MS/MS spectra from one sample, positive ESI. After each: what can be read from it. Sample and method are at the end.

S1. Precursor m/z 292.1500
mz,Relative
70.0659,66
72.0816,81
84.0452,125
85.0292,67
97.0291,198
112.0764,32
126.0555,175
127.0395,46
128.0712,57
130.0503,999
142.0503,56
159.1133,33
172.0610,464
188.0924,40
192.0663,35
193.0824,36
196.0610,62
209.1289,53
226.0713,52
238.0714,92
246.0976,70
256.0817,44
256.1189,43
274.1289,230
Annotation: Ion formula C11H22N3O6+; adduct and structure open. This ion alone may not settle the call. Estimated probability 0.90. RT = 101 s

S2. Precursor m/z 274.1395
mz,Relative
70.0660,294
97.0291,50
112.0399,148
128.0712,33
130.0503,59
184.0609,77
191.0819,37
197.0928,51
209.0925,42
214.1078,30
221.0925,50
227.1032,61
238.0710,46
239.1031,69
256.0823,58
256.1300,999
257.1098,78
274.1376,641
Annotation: Fragments: 256.1300 C11H18N3O4+, 70.0660 C4H8N+. Ion formula C11H20N3O5+; adduct and structure open. Estimated probability 0.99. RT = 102 s

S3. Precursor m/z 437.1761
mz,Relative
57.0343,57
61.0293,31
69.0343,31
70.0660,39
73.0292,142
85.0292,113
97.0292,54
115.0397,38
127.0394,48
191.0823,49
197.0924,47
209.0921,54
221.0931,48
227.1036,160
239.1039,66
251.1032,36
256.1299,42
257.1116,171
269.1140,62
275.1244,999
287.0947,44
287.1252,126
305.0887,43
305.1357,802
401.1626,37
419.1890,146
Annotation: Fragment formulas: 305.1357 C12H21N2O7+, 287.1252 C12H19N2O6+, 275.1244 C11H19N2O6+, 227.1036 C10H15N2O4+, 85.0292 C4H5O2+, 73.0292 C3H5O2+. Best ion formula, uncertain: C17H29N2O11+. Estimated probability 0.88. RT = 102 s

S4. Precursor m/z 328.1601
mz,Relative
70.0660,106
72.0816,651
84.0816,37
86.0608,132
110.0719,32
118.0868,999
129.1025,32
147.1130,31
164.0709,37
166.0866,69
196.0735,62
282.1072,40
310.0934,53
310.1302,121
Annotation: Ion formula C12H26NO9+; adduct and structure open. This ion alone may not settle the call. Estimated probability 0.91. RT = 102 s

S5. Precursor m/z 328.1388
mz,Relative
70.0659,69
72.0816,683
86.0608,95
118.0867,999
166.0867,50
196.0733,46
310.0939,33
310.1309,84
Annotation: Main product ions: 310.1309 C15H20NO6+, 118.0867 C5H12NO2+, 86.0608 C4H8NO+, 72.0816 C4H10N+. Ion formula C15H22NO7+; adduct and structure open. Estimated probability 0.97. RT = 103 s

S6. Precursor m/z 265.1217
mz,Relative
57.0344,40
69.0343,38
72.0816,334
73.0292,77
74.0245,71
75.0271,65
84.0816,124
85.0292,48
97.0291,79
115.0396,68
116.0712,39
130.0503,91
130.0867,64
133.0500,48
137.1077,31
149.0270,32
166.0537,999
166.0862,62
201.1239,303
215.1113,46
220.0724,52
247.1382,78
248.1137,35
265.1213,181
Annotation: Ion C10H21N2O4S+, likely [M+H]+ of C10H20N2O4S; structure open. Likely class: Carboxylic acids and derivatives. Estimated probability 0.94. RT = 103 s.
Structure candidates for C10H20N2O4S [M+H]+, most likely first: 0.34 CC(C)C(N)C(=O)NC(CC[S+](C)[O-])C(=O)O; 0.66 other

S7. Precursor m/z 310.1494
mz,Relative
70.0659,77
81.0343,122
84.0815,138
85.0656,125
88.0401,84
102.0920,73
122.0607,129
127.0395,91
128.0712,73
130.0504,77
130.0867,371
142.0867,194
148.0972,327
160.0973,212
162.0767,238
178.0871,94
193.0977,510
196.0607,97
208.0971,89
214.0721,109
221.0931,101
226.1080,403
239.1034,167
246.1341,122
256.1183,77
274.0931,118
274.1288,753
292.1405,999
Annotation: Fragments: 292.1405 C12H22NO7+, 274.1288 C12H20NO6+, 226.1080 C11H16NO4+, 130.0867 C6H12NO2+. Ion C12H24NO8+, likely [M+H]+ of C12H23NO8; structure open. Likely class: Carboxylic acids and derivatives. Estimated probability 0.99. RT = 103 s

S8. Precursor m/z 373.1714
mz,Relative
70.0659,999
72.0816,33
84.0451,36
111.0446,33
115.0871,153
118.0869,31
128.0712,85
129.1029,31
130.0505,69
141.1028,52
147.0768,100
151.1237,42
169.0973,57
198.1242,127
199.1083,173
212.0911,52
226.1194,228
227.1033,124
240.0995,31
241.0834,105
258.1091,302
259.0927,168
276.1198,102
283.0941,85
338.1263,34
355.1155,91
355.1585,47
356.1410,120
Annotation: Ion C15H25N4O7+, likely [M+H]+ of C15H24N4O7; structure open. Likely class: Carboxylic acids and derivatives. Estimated probability 1.00. RT = 103 s

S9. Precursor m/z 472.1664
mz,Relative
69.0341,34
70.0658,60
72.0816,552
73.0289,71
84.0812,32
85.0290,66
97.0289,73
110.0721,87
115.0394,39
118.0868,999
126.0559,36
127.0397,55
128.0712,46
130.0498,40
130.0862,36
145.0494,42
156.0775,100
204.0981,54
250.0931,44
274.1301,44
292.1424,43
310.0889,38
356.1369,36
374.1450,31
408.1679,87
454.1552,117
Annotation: Main product ions: 454.1552 C20H18F2N9O2+, 156.0775 C6H10N3O2+, 118.0868 C5H12NO2+, 72.0816 C4H10N+. Ion C20H20F2N9O3+; neutral C20H19F2N9O3, RDBE 15; structure open. RT = 104 s

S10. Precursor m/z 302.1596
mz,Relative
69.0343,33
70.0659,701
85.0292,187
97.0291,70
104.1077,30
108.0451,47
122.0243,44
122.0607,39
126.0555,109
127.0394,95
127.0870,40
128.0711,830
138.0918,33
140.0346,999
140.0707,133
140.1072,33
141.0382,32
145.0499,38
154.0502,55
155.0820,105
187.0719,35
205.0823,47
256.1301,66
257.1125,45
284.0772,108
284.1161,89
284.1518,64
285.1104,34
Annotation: Ion formula C14H24NO6+; adduct and structure open. Estimated probability 0.99. RT = 104 s

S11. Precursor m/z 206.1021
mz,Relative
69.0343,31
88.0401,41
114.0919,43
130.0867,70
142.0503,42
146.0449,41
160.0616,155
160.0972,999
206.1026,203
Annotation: Fragments: 160.0972 C7H14NO3+, 160.0616 C6H10NO4+. Ion formula C8H16NO5+; adduct and structure open. Likely class: Carboxylic acids and derivatives. Estimated probability 1.00. RT = 106 s

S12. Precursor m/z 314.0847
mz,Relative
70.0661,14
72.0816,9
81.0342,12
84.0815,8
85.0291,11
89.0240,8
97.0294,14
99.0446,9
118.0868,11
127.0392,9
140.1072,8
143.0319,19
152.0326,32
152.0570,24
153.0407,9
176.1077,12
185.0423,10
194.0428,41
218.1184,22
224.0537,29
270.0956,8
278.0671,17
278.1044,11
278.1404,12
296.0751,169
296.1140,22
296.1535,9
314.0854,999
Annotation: Best ion formula, uncertain: C11H17NNaO8+. This ion alone may not settle the call. Estimated probability 0.84. RT = 106 s

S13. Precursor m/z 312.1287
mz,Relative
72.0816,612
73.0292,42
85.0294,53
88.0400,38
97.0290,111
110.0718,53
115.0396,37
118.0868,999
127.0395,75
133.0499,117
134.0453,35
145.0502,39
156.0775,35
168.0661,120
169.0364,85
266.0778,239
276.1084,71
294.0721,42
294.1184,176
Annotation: Best ion formula, uncertain: C11H22NO9+. This ion alone may not settle the call. Estimated probability 0.52. RT = 107 s

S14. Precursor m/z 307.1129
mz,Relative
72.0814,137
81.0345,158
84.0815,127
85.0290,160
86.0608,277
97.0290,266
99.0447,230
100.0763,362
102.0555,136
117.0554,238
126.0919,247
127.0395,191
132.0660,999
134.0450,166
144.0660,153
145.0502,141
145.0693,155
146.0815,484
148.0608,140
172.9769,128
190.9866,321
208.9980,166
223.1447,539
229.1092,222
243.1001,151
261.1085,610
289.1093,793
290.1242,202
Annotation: Ion C11H19N2O8+, likely [M+H]+ of C11H18N2O8; structure open. Estimated probability 0.93. RT = 107 s

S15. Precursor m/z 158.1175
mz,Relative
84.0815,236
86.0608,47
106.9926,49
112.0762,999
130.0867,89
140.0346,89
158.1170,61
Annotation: Ion C8H16NO2+, likely [M+H]+ of C8H15NO2; structure open. Estimated probability 0.86. RT = 107 s

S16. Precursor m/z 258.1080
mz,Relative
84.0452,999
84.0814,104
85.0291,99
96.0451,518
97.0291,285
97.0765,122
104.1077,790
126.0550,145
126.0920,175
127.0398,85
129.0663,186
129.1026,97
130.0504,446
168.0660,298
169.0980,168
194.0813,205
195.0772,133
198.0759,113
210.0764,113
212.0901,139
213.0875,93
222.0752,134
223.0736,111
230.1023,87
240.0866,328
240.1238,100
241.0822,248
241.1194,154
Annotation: Best ion formula, uncertain: C10H16N3O5+. Likely class: Carboxylic acids and derivatives. Estimated probability 0.81. RT = 108 s

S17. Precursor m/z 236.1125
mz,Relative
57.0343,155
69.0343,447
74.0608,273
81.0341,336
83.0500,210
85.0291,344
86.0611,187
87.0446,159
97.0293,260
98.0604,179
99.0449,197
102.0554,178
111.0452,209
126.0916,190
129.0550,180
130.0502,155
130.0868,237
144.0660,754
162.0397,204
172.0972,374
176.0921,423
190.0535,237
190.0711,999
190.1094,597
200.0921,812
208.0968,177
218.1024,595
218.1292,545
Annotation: Fragment formulas: 200.0921 C9H14NO4+, 190.0711 C7H12NO5+, 144.0660 C6H10NO3+. Ion C9H18NO6+, likely [M+H]+ of C9H17NO6; structure open. Estimated probability 0.98. RT = 108 s

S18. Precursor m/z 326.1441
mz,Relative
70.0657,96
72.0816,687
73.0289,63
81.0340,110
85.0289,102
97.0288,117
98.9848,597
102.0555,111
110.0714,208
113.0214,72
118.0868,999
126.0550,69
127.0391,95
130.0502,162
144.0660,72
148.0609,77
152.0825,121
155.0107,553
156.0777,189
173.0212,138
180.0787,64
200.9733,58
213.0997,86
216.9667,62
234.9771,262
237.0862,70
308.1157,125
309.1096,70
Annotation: Ion formula C12H24NO9+; adduct and structure open. This ion alone may not settle the call. Estimated probability 0.90. RT = 110 s

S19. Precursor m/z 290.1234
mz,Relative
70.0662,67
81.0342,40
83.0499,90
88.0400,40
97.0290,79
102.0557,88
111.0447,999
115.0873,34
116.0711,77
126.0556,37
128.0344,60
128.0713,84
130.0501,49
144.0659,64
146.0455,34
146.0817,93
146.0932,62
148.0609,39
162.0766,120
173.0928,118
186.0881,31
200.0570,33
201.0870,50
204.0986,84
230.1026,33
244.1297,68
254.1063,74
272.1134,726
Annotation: Assigned ions: 272.1134 C12H18NO6+, 162.0766 C6H12NO4+, 146.0817 C6H12NO3+, 111.0447 C6H7O2+, 102.0557 C4H8NO2+, 83.0499 C5H7O+. Ion formula C12H20NO7+; adduct and structure open. Estimated probability 1.00. RT = 111 s

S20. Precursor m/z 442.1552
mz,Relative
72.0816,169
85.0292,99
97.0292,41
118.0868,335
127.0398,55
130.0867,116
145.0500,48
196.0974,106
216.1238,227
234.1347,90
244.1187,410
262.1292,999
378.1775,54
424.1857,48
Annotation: Fragments: 262.1292 C11H20NO6+, 244.1187 C11H18NO5+, 234.1347 C10H20NO5+, 216.1238 C10H18NO4+, 196.0974 C10H14NO3+, 85.0292 C4H5O2+. Level 4: C16H28NO13+. RT = 112 s

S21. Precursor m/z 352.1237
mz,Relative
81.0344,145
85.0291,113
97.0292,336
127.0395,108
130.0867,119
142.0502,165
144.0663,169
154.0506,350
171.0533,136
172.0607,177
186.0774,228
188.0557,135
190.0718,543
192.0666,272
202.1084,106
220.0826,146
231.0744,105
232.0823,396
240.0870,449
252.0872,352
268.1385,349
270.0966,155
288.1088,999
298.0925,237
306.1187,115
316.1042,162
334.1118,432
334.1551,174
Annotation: Main product ions: 288.1088 C12H18NO7+, 252.0872 C12H14NO5+, 240.0870 C11H14NO5+, 232.0823 C9H14NO6+, 190.0718 C7H12NO5+, 154.0506 C7H8NO3+. Ion formula C13H22NO10+; adduct and structure open. Estimated probability 1.00. RT = 113 s

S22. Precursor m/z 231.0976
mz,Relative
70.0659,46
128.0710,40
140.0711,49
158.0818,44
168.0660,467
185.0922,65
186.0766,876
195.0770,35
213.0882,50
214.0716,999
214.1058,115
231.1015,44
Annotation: Ion C9H15N2O5+, likely [M+H]+ of C9H14N2O5; structure open. Estimated probability 0.86. RT = 115 s

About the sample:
Source given for the study: cereal vinegar sediment (food)
Instrument: Q Exactive HF-X
Material: cereal vinegar sediment
Method: positive mode, HSS T3, Q Exactive HF-X
Extract: 80% methanol
Study: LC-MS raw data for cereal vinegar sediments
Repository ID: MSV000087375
